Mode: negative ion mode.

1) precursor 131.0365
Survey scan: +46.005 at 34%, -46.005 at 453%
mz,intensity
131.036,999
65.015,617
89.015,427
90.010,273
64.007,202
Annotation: Composition C6H3N4-; not identified further. Likely class: Organonitrogen compounds. Elutes at 19.7 min. Collision energy 77.
Fragment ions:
- 64.007 C3N2-•
- 65.015 C3HN2-
- 90.010 C4N3-
- 131.036 precursor

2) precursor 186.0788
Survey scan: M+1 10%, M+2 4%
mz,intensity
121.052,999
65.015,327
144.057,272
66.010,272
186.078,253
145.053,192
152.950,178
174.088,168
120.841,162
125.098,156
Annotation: Ion C9H8N5-, likely [M-H]- of C9H9N5; structure open. Elutes at 19.7 min. Collision energy 77.
Fragment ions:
- 65.015 C3HN2-
- 121.052 C5H5N4-
- 144.057 C8H6N3-
- 145.053 C7H5N4-
- 186.078 precursor

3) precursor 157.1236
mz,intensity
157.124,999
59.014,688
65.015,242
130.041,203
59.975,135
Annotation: Ion C9H17O2-, likely [M-H]- of C9H18O2; structure open. Elutes at 19.7 min. Collision energy 77.
Fragment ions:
- 59.014 C2H3O2-
- 157.124 precursor

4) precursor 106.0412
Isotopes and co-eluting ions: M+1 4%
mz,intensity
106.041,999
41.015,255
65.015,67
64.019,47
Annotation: Ion C5H4N3-, likely [M-H]- of C5H5N3; structure open. Elutes at 19.7 min. Collision energy 77.
Fragment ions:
- 64.019 C4H2N-
- 65.015 C3HN2-
- 106.041 precursor
Structure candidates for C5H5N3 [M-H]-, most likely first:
- 0.10 5-ethynyl-1H-imidazol-2-amine, C#Cc1cnc(N)[nH]1
- 0.04 CC(CC#N)=NC#N (in silico)
- 0.86 not listed

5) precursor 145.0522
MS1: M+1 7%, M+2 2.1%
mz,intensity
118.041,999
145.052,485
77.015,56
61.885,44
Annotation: Ion C7H5N4-, likely [M-H]- of C7H6N4; structure open. Elutes at 19.7 min. Collision energy 77.
Fragment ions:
- 77.015 C4HN2-
- 118.041 C6H4N3-
- 145.052 precursor

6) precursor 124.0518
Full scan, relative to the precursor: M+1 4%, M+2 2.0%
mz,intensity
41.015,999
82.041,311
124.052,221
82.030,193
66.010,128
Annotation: Composition C5H6N3O-; not identified further. Elutes at 19.7 min. Collision energy 77.
Fragment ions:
- 82.030 C4H4NO-
- 82.041 C3H4N3-
- 124.052 precursor

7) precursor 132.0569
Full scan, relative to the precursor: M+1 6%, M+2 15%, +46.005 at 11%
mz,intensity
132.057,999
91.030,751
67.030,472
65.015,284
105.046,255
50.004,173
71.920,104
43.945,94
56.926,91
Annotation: Composition C7H6N3-; not identified further. Elutes at 19.7 min. Collision energy 77.
Fragment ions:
- 50.004 C3N-
- 65.015 C3HN2-
- 67.030 C3H3N2-
- 91.030 C5H3N2-
- 105.046 C6H5N2-
- 132.057 precursor

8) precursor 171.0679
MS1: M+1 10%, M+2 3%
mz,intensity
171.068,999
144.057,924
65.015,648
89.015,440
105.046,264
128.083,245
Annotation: Ion C9H7N4-, likely [M-H]- of C9H8N4; structure open. Elutes at 19.7 min. Collision energy 77.
Fragment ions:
- 65.015 C3HN2-
- 105.046 C6H5N2-
- 144.057 C8H6N3-
- 171.068 precursor
Structure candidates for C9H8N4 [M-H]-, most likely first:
- 0.21 2-ethylpropane-1,1,3,3-tetracarbonitrile, CCC(C(C#N)C#N)C(C#N)C#N
- 0.21 2,2-dimethylpropane-1,1,3,3-tetracarbonitrile, CC(C)(C(C#N)C#N)C(C#N)C#N
- 0.09 2-amino-4,6-dimethylpyridine-3,5-dicarbonitrile, Cc1nc(N)c(C#N)c(C)c1C#N
- 0.03 4-amino-2-methylpenta-1,3-diene-1,1,3-tricarbonitrile, CC(N)=C(C#N)C(C)=C(C#N)C#N
- 0.46 not listed

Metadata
Source: Escherichia coli
MS platform: Thermo Orbitrap Exploris 240
Dose: 4x MIC
Material: bacterial cell pellet
Time: 4 h
Strain: clinical isolate
Dataset: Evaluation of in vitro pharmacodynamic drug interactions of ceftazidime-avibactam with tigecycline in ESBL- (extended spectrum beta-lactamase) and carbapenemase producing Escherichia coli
